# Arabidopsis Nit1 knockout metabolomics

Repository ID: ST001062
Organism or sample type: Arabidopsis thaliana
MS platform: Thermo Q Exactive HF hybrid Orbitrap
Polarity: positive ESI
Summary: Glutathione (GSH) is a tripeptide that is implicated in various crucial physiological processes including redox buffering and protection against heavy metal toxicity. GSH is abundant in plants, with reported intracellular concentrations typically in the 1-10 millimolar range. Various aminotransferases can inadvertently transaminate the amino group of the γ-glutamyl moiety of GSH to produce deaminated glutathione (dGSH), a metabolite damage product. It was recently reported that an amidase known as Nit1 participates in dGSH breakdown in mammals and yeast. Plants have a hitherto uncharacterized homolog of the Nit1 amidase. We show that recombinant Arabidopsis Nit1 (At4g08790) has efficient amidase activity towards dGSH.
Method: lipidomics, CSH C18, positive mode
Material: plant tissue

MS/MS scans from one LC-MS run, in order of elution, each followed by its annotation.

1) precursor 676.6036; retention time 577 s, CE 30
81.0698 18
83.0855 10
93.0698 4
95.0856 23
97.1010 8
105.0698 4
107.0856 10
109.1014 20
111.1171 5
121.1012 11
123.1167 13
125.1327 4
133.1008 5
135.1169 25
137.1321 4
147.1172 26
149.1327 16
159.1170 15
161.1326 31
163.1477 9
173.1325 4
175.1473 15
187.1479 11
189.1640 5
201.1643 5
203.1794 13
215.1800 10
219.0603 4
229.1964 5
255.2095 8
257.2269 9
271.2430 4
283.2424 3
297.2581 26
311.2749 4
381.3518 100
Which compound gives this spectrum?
Main product ions: 381.3518 C28H45+, 161.1326 C12H17+, 147.1172 C11H15+. C46H78NO2+; most likely C46H74O2 as [M+NH4]+. No structure assigned. Likely class: Steroids and steroid derivatives.
Possible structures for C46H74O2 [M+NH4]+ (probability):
C=C(CCC(C)C1CCC2C3=CCC4CC(OC(=O)CCCCCCCC=CCC=CCC=CCC)CCC4(C)C3CCC21C)C(C)C (in silico): 0.13
not listed: 0.87

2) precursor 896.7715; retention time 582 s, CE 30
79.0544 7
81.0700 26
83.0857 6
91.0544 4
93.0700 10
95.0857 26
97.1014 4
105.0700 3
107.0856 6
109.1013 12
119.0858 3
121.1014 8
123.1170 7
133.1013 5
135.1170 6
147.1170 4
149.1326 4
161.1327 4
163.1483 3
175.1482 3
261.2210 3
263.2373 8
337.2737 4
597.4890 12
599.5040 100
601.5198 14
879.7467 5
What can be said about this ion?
Level 3: TG 54:6 | C57H98O6 | [M+NH4]+.

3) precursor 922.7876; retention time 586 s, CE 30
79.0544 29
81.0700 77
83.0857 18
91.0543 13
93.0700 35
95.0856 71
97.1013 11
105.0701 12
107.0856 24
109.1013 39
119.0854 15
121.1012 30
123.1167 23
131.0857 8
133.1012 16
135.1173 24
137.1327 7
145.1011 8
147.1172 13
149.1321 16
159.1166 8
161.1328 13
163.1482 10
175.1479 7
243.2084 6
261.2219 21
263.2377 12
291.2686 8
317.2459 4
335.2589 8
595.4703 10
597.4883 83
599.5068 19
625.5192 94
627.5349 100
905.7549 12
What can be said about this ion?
Lipid: TG 56:7 (C59H100O6, [M+NH4]+).
